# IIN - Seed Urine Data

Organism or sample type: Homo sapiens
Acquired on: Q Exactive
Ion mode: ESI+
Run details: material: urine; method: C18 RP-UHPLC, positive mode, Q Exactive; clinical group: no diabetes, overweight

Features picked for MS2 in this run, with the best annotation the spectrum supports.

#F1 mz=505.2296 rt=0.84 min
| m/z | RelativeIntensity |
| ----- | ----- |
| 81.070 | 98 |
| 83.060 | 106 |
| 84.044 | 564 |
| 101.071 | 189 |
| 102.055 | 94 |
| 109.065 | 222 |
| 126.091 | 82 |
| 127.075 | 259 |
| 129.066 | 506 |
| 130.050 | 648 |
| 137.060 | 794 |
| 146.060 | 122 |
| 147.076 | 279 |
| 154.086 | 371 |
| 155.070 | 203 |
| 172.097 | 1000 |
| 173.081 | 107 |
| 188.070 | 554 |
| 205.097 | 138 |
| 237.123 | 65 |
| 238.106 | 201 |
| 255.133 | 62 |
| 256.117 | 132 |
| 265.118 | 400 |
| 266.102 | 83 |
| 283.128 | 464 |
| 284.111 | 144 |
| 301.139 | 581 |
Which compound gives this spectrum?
Ion C24H33N4O8+, likely [M+H]+ of C24H32N4O8; structure open. Likely class: Carboxylic acids and derivatives. Estimated probability 0.96.
Peak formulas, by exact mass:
  81.070 C6H9+
  83.060 C4H7N2+
  84.044 C4H6NO+
  101.071 C4H9N2O+
  102.055 C4H8NO2+
  109.065 C7H9O+
  126.091 C7H12NO+
  127.075 C7H11O2+
  129.066 C5H9N2O2+
  130.050 C5H8NO3+
  137.060 C8H9O2+
  146.060 C9H8NO+
  147.076 C5H11N2O3+
  154.086 C8H12NO2+
  155.070 C8H11O3+
  172.097 C8H14NO3+
  173.081 C8H13O4+
  188.070 C11H10NO2+
  205.097 C11H13N2O2+
  237.123 C12H17N2O3+
  238.106 C12H16NO4+
  255.133 C12H19N2O4+
  256.117 C12H18NO5+
  265.118 C13H17N2O4+
  266.102 C13H16NO5+
  283.128 C13H19N2O5+
  284.111 C11H16N4O5+•
  301.139 C13H21N2O6+

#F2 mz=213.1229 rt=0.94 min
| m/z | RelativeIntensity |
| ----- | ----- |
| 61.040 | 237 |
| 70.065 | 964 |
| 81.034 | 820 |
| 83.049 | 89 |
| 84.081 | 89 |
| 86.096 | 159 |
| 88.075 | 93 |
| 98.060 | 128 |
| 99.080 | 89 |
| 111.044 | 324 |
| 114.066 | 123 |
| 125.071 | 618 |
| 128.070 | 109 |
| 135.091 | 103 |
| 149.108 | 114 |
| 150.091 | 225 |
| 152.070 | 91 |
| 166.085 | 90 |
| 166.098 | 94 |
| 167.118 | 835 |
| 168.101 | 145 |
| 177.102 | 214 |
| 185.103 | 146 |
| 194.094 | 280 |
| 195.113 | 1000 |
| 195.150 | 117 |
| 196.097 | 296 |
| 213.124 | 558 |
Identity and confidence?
Ion C10H17N2O3+, likely [M+H]+ of C10H16N2O3; structure open. Estimated probability 0.81.
Peak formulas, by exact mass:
  70.065 C4H8N+ (C6H9NO3 lost)
  81.034 C5H5O+ (C5H12N2O2 lost)
  83.049 C5H7O+ (C5H10N2O2 lost)
  84.081 C5H10N+ (C5H7NO3 lost)
  86.096 C5H12N+ (C5H5NO3 lost)
  88.075 C4H10NO+ (C6H7NO2 lost)
  98.060 C5H8NO+ (C5H9NO2 lost)
  99.080 C6H11O+ (C4H6N2O2 lost)
  111.044 C6H7O2+ (C4H10N2O lost)
  125.071 C6H9N2O+ (C4H8O2 lost)
  128.070 C6H10NO2+ (C4H7NO lost)
  135.091 C8H11N2+ (C2H6O3 lost)
  149.108 C9H13N2+ (CH2O2 + H2O lost)
  150.091 C9H12NO+ (CH5NO2 lost)
  152.070 C8H10NO2+ (C2H7NO lost)
  166.085 C9H12NO2+ (CH5NO lost)
  167.118 C9H15N2O+ (CH2O2 lost)
  168.101 C9H14NO2+ (CH3NO lost)
  177.102 C10H13N2O+ (2 H2O lost)
  195.113 C10H15N2O2+ (H2O lost)
  196.097 C10H14NO3+ (NH3 lost)
  213.124 precursor

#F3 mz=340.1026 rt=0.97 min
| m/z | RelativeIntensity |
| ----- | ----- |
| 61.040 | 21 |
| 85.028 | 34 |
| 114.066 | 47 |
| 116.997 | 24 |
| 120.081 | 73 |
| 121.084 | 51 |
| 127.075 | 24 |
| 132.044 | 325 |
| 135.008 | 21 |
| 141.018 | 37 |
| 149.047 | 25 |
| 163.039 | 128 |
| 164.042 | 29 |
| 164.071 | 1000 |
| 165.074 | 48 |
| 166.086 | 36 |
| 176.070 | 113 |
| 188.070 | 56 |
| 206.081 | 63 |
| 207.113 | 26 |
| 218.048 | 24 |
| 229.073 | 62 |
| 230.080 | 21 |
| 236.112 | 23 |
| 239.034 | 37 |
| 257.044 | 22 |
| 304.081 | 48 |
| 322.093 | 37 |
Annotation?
Ion C15H18NO8+, likely [M+H]+ of C15H17NO8; structure open. Estimated probability 0.99.
Peak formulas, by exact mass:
  120.081 C8H10N+
  132.044 C8H6NO+
  163.039 C9H7O3+ (C6H11NO5 lost)
  164.071 C9H10NO2+ (C6H8O6 lost)
  176.070 C10H10NO2+ (C5H8O6 lost)
  188.070 C11H10NO2+ (C4H8O6 lost)
  206.081 C11H12NO3+ (C4H6O5 lost)
  304.081 C15H14NO6+ (2 H2O lost)

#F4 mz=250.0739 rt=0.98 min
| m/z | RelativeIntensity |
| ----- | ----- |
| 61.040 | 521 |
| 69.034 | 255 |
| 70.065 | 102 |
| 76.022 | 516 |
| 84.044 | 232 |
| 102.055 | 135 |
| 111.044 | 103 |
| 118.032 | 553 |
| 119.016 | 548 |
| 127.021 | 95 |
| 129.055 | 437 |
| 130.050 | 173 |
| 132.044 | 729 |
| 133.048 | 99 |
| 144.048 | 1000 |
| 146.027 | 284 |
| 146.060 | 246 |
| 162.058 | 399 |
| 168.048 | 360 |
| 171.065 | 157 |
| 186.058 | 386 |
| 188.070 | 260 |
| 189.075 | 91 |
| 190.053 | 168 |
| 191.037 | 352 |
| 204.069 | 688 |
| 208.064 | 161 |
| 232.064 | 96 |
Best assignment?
Ion C9H16NO5S+, likely [M+H]+ of C9H15NO5S; structure open. Likely class: Carboxylic acids and derivatives. Estimated probability 0.97.
Peak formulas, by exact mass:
  69.034 C4H5O+ (C5H11NO4S lost)
  70.065 C4H8N+ (C5H8O5S lost)
  76.022 C2H6NS+ (C7H10O5 lost)
  84.044 C4H6NO+ (C5H10O4S lost)
  102.055 C4H8NO2+ (C5H8O3S lost)
  111.044 C6H7O2+ (C3H9NO3S lost)
  118.032 C4H8NOS+ (C5H8O4 lost)
  119.016 C4H7O2S+ (C5H9NO3 lost)
  127.021 C6H7OS+ (C3H9NO4 lost)
  129.055 C6H9O3+ (C3H7NO2S lost)
  130.050 C5H8NO3+ (C4H8O2S lost)
  132.044 C8H6NO+ (CH10O4S lost)
  144.048 C6H10NOS+ (C3H6O4 lost)
  146.027 C5H8NO2S+ (C4H8O3 lost)
  146.060 C9H8NO+ (H8O4S lost)
  162.058 C6H12NO2S+ (C3H4O3 lost)
  168.048 C8H10NOS+ (CH6O4 lost)
  171.065 C8H11O4+ (CH5NOS lost)
  186.058 C8H12NO2S+ (CH2O2 + H2O lost)
  190.053 C7H12NO3S+ (C2H4O2 lost)
  191.037 C7H11O4S+ (C2H5NO lost)
  204.069 C8H14NO3S+ (CH2O2 lost)
  208.064 C7H14NO4S+ (C2H2O lost)
  232.064 C9H14NO4S+ (H2O lost)
Structure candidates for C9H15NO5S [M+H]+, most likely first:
  CC(=O)NC(CSCC(C)C(=O)O)C(=O)O: 15%
  3-[(2R)-2-acetamido-2-carboxyethyl]sulfanylbutanoic acid, CC(=O)NC(CSC(C)CC(=O)O)C(=O)O: 10%
  something else: 75%

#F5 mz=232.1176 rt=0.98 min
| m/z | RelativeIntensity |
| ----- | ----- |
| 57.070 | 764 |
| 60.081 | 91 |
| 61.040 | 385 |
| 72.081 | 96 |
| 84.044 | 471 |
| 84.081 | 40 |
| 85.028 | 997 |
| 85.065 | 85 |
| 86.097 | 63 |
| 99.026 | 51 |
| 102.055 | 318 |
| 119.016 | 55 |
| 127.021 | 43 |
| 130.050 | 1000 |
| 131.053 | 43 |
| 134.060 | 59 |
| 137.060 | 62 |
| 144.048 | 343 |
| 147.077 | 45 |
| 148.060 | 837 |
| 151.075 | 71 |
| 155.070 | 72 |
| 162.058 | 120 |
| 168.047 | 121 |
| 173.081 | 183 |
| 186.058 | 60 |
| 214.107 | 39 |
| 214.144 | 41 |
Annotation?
Ion C10H18NO5+, likely [M+H]+ of C10H17NO5; structure open. Likely class: Carboxylic acids and derivatives. Estimated probability 0.96.
Peak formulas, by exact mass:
  57.070 C4H9+ (C6H9NO5 lost)
  60.081 C3H10N+ (C7H8O5 lost)
  72.081 C4H10N+ (C6H8O5 lost)
  84.044 C4H6NO+ (C6H12O4 lost)
  85.028 C4H5O2+ (C6H13NO3 lost)
  85.065 C5H9O+ (C5H9NO4 lost)
  86.097 C5H12N+ (C5H6O5 lost)
  102.055 C4H8NO2+ (C6H10O3 lost)
  130.050 C5H8NO3+ (C5H10O2 lost)
  134.060 C8H8NO+ (C2H10O4 lost)
  137.060 C8H9O2+ (C2H9NO3 lost)
  148.060 C5H10NO4+ (C5H8O lost)
  151.075 C9H11O2+ (CH7NO3 lost)
  155.070 C8H11O3+ (C2H7NO2 lost)
  173.081 C8H13O4+ (C2H5NO lost)
Structure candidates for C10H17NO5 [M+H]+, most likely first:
  CC(C)CC(=O)NC(CCC(=O)O)C(=O)O: 18%
  2-(2-methylbutanoylamino)pentanedioic acid, CCC(C)C(=O)NC(CCC(=O)O)C(=O)O: 10%
  something else: 72%

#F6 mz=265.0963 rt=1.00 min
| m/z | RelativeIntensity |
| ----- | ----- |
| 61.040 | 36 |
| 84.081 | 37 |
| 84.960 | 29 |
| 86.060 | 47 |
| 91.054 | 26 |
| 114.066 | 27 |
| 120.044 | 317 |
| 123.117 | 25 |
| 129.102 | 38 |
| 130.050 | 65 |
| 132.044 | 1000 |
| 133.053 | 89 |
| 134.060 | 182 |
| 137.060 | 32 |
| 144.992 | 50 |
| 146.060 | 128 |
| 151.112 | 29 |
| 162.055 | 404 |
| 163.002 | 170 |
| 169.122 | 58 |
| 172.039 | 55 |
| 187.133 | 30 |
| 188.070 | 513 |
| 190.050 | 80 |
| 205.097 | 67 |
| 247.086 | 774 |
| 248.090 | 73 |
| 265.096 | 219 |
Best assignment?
Ion C16H13N2O2+, likely [M+H]+ of C16H12N2O2; structure open. Estimated probability 0.80.
Peak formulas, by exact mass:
  120.044 C7H6NO+ (C9H7NO lost)
  132.044 C8H6NO+ (C8H7NO lost)
  134.060 C8H8NO+ (C8H5NO lost)
  146.060 C9H8NO+ (C7H5NO lost)
  162.055 C9H8NO2+ (C7H5N lost)
  172.039 C10H6NO2+ (C6H7N lost)
  188.070 C11H10NO2+ (C5H3N lost)
  247.086 C16H11N2O+ (H2O lost)
  265.096 precursor
Structure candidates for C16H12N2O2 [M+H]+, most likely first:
  2-(3-oxo-1,2-dihydroindol-2-yl)-1,2-dihydroindol-3-one, O=C1c2ccccc2NC1C1Nc2ccccc2C1=O: 29%
  3-(2-oxo-1,3-dihydroindol-3-yl)-1,3-dihydroindol-2-one, O=C1Nc2ccccc2C1C1C(=O)Nc2ccccc21: 5%
  1-(3-oxo-1,2-dihydroindol-2-yl)-2H-indol-3-one, O=C1CN(C2Nc3ccccc3C2=O)c2ccccc21: 4%
  something else: 62%

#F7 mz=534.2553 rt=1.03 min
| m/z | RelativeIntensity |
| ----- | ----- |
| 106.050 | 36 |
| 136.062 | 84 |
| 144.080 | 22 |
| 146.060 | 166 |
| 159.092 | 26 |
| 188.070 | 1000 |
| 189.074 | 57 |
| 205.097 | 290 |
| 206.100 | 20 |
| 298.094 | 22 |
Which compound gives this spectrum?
The ion is C25H36N5O8+. Estimated probability 0.90.
Peak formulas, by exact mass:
  136.062 C5H6N5+
  146.060 C9H8NO+
  188.070 C11H10NO2+
  205.097 C11H13N2O2+

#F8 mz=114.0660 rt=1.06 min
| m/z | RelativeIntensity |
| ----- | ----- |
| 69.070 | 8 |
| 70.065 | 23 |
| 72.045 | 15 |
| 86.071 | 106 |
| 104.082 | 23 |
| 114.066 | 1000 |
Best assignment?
Ion C4H8N3O+, likely [M+H]+ of C4H7N3O; structure open. Estimated probability 0.90.
Peak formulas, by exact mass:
  72.045 C3H6NO+ (CH2N2 lost)
  86.071 C3H8N3+ (CO lost)
  114.066 precursor
Structure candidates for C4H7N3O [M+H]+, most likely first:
  Creatinine, Cn1cc(O)nc1N: 20%
  something else: 80%

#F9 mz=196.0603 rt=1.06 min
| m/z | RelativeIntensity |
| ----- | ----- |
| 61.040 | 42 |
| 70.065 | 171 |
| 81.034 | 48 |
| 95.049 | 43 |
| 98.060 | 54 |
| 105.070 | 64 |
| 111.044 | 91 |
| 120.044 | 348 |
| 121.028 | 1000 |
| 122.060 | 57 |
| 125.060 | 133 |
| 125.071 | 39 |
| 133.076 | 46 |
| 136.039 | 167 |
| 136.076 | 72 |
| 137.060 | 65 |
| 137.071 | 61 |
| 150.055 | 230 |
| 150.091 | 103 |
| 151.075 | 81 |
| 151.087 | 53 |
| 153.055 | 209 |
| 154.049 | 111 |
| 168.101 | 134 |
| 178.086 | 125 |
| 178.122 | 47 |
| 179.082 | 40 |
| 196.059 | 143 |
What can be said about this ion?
Ion C9H10NO4+, likely [M+H]+ of C9H9NO4; structure open. Estimated probability 1.00.
Peak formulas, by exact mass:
  81.034 C5H5O+ (C4H5NO3 lost)
  95.049 C6H7O+ (C3H3NO3 lost)
  98.060 C5H8NO+ (C4H2O3 lost)
  105.070 C8H9+ (CHNO4 lost)
  111.044 C6H7O2+ (C3H3NO2 lost)
  120.044 C7H6NO+ (C2H4O3 lost)
  121.028 C7H5O2+ (C2H5NO2 lost)
  122.060 C7H8NO+ (C2H2O3 lost)
  125.060 C7H9O2+ (C2HNO2 lost)
  136.039 C7H6NO2+ (C2H4O2 lost)
  137.060 C8H9O2+ (CHNO2 lost)
  150.055 C8H8NO2+ (CH2O2 lost)
  153.055 C8H9O3+ (HNCO lost)
  196.059 precursor
Structure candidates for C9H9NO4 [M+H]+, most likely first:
  Salicyluric acid, O=C(O)CNC(=O)c1ccccc1O: 17%
  m-Hydroxyhippuric acid, O=C(O)CNC(=O)c1cccc(O)c1: 13%
  4-Hydroxyhippuric acid, O=C(O)CNC(=O)c1ccc(O)cc1: 6%
  something else: 64%

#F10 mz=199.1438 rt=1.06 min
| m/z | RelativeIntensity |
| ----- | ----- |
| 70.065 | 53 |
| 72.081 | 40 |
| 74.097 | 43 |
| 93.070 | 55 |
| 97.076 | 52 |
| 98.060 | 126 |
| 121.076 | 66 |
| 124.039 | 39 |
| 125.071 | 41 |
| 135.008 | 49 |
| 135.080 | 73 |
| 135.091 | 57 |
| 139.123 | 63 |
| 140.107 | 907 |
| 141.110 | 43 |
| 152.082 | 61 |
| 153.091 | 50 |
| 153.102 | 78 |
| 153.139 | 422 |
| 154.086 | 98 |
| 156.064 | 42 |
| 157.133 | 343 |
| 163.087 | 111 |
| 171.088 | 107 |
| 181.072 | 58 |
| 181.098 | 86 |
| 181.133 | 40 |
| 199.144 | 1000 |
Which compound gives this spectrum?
The ion is C10H19N2O2+. Estimated probability 0.98.
Peak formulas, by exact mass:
  70.065 C4H8N+ (C6H11NO2 lost)
  72.081 C4H10N+ (C6H9NO2 lost)
  74.097 C4H12N+ (C6H7NO2 lost)
  93.070 C7H9+ (C3H10N2O2 lost)
  97.076 C5H9N2+ (C5H10O2 lost)
  98.060 C5H8NO+ (C5H11NO lost)
  121.076 C7H9N2+ (C3H10O2 lost)
  125.071 C6H9N2O+ (C4H10O lost)
  135.080 C9H11O+ (CH8N2O lost)
  135.091 C8H11N2+ (C2H8O2 lost)
  139.123 C8H15N2+ (C2H4O2 lost)
  140.107 C8H14NO+ (C2H5NO lost)
  153.091 C9H13O2+ (CH6N2 lost)
  153.102 C8H13N2O+ (C2H6O lost)
  153.139 C9H17N2+ (CH2O2 lost)
  154.086 C8H12NO2+ (C2H7N lost)
  157.133 C8H17N2O+ (C2H2O lost)
  181.133 C10H17N2O+ (H2O lost)
  199.144 precursor

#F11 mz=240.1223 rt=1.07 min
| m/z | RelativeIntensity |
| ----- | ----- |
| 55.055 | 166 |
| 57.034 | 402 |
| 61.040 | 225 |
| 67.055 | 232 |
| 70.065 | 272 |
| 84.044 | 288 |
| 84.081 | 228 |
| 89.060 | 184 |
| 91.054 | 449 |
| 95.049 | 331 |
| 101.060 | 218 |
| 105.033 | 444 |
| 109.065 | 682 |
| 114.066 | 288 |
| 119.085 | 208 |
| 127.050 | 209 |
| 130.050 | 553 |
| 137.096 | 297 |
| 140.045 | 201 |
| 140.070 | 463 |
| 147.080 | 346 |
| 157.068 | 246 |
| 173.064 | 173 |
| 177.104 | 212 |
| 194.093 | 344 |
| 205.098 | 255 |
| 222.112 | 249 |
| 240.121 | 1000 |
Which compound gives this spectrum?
Ion C12H18NO4+, likely [M+H]+ of C12H17NO4; structure open. Estimated probability 0.88.
Peak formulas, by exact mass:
  55.055 C4H7+ (C8H11NO4 lost)
  57.034 C3H5O+ (C9H13NO3 lost)
  67.055 C5H7+ (C7H11NO4 lost)
  70.065 C4H8N+ (C8H10O4 lost)
  84.044 C4H6NO+ (C8H12O3 lost)
  84.081 C5H10N+ (C7H8O4 lost)
  89.060 C4H9O2+ (C8H9NO2 lost)
  91.054 C7H7+ (C5H11NO4 lost)
  95.049 C6H7O+ (C6H11NO3 lost)
  101.060 C5H9O2+ (C7H9NO2 lost)
  105.033 C7H5O+ (C5H13NO3 lost)
  109.065 C7H9O+ (C5H9NO3 lost)
  119.085 C9H11+ (C3H7NO4 lost)
  130.050 C5H8NO3+ (C7H10O lost)
  137.096 C9H13O+ (C3H5NO3 lost)
  140.070 C7H10NO2+ (C5H8O2 lost)
  147.080 C10H11O+ (C2H7NO3 lost)
  194.093 C11H14O3+•
  222.112 C12H16NO3+ (H2O lost)
  240.121 precursor

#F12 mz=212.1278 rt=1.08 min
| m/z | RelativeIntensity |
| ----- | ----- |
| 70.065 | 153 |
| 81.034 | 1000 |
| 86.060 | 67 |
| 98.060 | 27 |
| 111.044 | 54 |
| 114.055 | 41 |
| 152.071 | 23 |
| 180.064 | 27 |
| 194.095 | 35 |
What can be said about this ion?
The ion is C11H18NO3+. Likely class: Carboxylic acids and derivatives. May be an in-source fragment. Estimated probability 0.99.
Peak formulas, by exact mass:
  70.065 C4H8N+ (C7H10O3 lost)
  81.034 C5H5O+ (C6H13NO2 lost)
  86.060 C4H8NO+ (C7H10O2 lost)
  111.044 C6H7O2+ (C5H11NO lost)
  114.055 C5H8NO2+ (C6H10O lost)

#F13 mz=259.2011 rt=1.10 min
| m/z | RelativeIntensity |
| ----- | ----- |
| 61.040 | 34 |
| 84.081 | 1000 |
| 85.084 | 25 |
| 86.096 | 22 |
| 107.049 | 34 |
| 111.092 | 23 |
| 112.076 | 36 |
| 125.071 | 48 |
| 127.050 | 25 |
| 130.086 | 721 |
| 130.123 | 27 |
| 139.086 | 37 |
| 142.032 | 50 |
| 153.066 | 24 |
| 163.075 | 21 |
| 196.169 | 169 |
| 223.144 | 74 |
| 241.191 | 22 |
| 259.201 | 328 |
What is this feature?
Ion C13H27N2O3+, likely [M+H]+ of C13H26N2O3; structure open. Likely class: Carboxylic acids and derivatives. Estimated probability 0.95.
Peak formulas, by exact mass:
  84.081 C5H10N+ (C8H17NO3 lost)
  125.071 C6H9N2O+ (C7H18O2 lost)
  130.086 C6H12NO2+ (C7H15NO lost)
  196.169 C12H22NO+ (CH5NO2 lost)
  259.201 precursor

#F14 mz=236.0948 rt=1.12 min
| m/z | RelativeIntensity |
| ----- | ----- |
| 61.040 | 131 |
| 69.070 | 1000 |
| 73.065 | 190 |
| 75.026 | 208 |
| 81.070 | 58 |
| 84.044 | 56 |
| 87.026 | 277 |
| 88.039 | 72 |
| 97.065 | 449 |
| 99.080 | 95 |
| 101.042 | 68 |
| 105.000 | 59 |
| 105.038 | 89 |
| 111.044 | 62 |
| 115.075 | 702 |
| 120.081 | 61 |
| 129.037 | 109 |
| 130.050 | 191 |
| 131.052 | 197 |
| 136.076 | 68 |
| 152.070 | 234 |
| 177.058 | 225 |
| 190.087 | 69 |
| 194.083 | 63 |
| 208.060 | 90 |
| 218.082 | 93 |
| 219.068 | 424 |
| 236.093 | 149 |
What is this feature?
Ion C9H18NO4S+, likely [M+H]+ of C9H17NO4S; structure open. Likely class: Carboxylic acids and derivatives. Estimated probability 0.98.
Peak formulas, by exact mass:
  69.070 C5H9+ (C4H9NO4S lost)
  73.065 C4H9O+ (C5H9NO3S lost)
  75.026 C3H7S+ (C6H11NO4 lost)
  81.070 C6H9+ (C3H9NO4S lost)
  84.044 C4H6NO+ (C5H12O3S lost)
  87.026 C4H7S+ (C5H11NO4 lost)
  88.039 C3H6NO2+ (C6H12O2S lost)
  97.065 C6H9O+ (C3H9NO3S lost)
  99.080 C6H11O+ (C3H7NO3S lost)
  101.042 C5H9S+ (C4H9NO4 lost)
  105.000 C3H5O2S+ (C6H13NO2 lost)
  105.038 C4H9OS+ (C5H9NO3 lost)
  111.044 C6H7O2+ (C3H11NO2S lost)
  115.075 C6H11O2+ (C3H7NO2S lost)
  120.081 C8H10N+ (CH8O4S lost)
  129.037 C6H9OS+ (C3H9NO3 lost)
  130.050 C5H8NO3+ (C4H10OS lost)
  131.052 C6H11OS+ (C3H7NO3 lost)
  136.076 C8H10NO+ (CH8O3S lost)
  152.070 C8H10NO2+ (CH8O2S lost)
  177.058 C7H13O3S+ (C2H5NO lost)
  219.068 C9H15O4S+ (NH3 lost)
  236.093 precursor
Structure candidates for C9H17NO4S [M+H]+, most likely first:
  6-(2-amino-2-carboxyethyl)sulfanylhexanoic acid, NC(CSCCCCCC(=O)O)C(=O)O: 38%
  something else: 62%

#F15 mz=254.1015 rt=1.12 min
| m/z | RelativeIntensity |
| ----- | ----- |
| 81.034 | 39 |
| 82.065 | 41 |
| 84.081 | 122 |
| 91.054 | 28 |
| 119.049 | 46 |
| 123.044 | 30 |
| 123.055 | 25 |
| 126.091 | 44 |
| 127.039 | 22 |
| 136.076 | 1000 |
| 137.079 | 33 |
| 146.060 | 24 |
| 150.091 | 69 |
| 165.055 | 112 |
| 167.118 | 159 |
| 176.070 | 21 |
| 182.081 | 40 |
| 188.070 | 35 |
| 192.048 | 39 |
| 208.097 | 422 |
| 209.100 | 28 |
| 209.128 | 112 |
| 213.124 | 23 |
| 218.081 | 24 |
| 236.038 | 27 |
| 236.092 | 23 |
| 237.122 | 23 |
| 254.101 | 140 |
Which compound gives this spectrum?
The ion is C12H16NO5+. Likely class: Carboxylic acids and derivatives. Estimated probability 1.00.
Peak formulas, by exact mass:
  82.065 C5H8N+ (C7H8O5 lost)
  84.081 C5H10N+ (C7H6O5 lost)
  119.049 C8H7O+ (C4H9NO4 lost)
  126.091 C7H12NO+ (C5H4O4 lost)
  136.076 C8H10NO+ (C4H6O4 lost)
  150.091 C9H12NO+ (C3H4O4 lost)
  165.055 C9H9O3+ (C3H7NO2 lost)
  208.097 C11H14NO3+ (CH2O2 lost)
  254.101 precursor

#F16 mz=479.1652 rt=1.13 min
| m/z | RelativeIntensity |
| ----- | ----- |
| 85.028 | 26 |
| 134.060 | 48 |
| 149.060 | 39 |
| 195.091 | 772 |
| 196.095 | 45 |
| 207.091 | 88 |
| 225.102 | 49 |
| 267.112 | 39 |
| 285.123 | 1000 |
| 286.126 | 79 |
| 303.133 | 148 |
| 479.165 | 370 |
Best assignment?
Ion C22H27N2O10+, likely [M+H]+ of C22H26N2O10; structure open. Estimated probability 0.94.
Peak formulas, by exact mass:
  134.060 C8H8NO+
  195.091 C13H11N2+
  207.091 C14H11N2+
  225.102 C14H13N2O+
  285.123 C16H17N2O3+ (C6H10O7 lost)
  303.133 C16H19N2O4+ (C6H8O6 lost)
  479.165 precursor
Structure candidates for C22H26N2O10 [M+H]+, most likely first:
  O=C(O)C1OC(OC(CC(O)C(O)CO)c2nccc3c2[nH]c2ccccc23)C(O)C(O)C1O (in silico): 14%
  O=C(O)C1OC(OC(CC(O)c2nccc3c2[nH]c2ccccc23)C(O)CO)C(O)C(O)C1O (in silico): 6%
  something else: 80%

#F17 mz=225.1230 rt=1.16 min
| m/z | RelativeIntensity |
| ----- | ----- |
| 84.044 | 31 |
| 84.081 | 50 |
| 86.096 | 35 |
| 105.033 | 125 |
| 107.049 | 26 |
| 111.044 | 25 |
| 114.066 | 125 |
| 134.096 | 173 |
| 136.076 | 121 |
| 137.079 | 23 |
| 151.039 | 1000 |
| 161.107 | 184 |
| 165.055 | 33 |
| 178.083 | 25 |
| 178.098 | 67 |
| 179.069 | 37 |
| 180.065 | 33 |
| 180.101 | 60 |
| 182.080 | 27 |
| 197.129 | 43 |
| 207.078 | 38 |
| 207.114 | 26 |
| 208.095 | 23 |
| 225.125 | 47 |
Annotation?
The ion is C11H17N2O3+. Estimated probability 0.90.
Peak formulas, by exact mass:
  84.081 C5H10N+ (C6H7NO3 lost)
  105.033 C7H5O+ (C4H12N2O2 lost)
  134.096 C9H12N+ (C2H5NO3 lost)
  136.076 C8H10NO+ (C3H7NO2 lost)
  151.039 C8H7O3+ (C3H10N2 lost)
  161.107 C10H13N2+ (CH2O2 + H2O lost)
  180.101 C10H14NO2+ (CH3NO lost)
  197.129 C10H17N2O2+ (CO lost)
  225.125 precursor
Structure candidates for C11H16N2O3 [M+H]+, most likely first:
  Butalbital, C=CCC1(CC(C)C)C(=O)NC(=O)NC1=O: 12%
  Vinbarbital, CCC=C(C)C1(CC)C(=O)NC(=O)NC1=O: 9%
  Talbutal, C=CCC1(C(C)CC)C(=O)NC(=O)NC1=O: 3%
  something else: 76%

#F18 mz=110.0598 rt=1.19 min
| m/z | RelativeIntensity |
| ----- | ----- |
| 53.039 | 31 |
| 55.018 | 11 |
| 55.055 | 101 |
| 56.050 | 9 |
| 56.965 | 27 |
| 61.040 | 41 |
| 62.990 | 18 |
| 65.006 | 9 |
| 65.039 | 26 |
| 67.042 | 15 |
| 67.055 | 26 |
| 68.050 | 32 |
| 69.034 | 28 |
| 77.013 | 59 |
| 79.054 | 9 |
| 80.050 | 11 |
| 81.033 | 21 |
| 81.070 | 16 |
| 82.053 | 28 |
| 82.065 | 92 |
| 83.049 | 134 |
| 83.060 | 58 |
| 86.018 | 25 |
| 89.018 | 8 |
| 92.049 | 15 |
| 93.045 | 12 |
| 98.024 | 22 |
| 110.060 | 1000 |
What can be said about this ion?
The ion is C6H8NO+. Estimated probability 0.98.
Peak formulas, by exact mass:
  53.039 C4H5+ (C2H3NO lost)
  55.018 C3H3O+ (C3H5N lost)
  55.055 C4H7+ (C2HNO lost)
  56.050 C3H6N+ (C3H2O lost)
  65.039 C5H5+ (CH3NO lost)
  67.055 C5H7+ (HNCO lost)
  68.050 C4H6N+ (C2H2O lost)
  69.034 C4H5O+ (C2H3N lost)
  80.050 C5H6N+ (CH2O lost)
  81.033 C5H5O+ (CH3N lost)
  82.065 C5H8N+ (CO lost)
  83.049 C5H7O+ (HCN lost)
  92.049 C6H6N+ (H2O lost)
  110.060 precursor

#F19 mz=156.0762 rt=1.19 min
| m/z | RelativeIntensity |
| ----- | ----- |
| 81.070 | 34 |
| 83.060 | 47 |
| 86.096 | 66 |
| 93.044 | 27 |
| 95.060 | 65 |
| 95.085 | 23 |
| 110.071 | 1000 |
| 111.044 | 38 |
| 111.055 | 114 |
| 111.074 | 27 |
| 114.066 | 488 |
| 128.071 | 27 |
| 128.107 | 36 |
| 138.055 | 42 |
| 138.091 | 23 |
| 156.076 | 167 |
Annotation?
Ion C6H10N3O2+, likely [M+H]+ of C6H9N3O2; structure open. Estimated probability 0.98.
Peak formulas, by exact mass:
  83.060 C4H7N2+ (C2H3NO2 lost)
  95.060 C5H7N2+ (CH3NO2 lost)
  110.071 C5H8N3+ (CH2O2 lost)
  111.055 C5H7N2O+ (CH3NO lost)
  114.066 C4H8N3O+ (C2H2O lost)
  156.076 precursor
Structure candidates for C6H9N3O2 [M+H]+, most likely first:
  histidine, NC(Cc1c[nH]cn1)C(=O)O: 49%
  something else: 51%

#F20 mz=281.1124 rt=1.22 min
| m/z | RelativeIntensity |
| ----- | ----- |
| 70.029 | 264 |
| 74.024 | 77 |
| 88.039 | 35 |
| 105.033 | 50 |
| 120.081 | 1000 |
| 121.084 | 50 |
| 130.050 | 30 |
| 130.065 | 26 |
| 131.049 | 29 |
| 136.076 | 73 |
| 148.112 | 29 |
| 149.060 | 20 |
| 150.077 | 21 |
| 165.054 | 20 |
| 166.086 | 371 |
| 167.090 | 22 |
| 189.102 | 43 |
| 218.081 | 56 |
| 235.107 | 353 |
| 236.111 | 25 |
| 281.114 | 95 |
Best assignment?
The ion is C13H17N2O5+. Estimated probability 1.00.
Peak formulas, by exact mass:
  70.029 C3H4NO+
  74.024 C2H4NO2+
  105.033 C7H5O+ (C6H12N2O4 lost)
  120.081 C8H10N+ (C5H7NO5 lost)
  136.076 C8H10NO+ (C5H7NO4 lost)
  166.086 C9H12NO2+ (C4H5NO3 lost)
  189.102 C11H13N2O+ (C2H4O4 lost)
  218.081 C12H12NO3+ (CH5NO2 lost)
  235.107 C12H15N2O3+ (CH2O2 lost)
  281.114 precursor
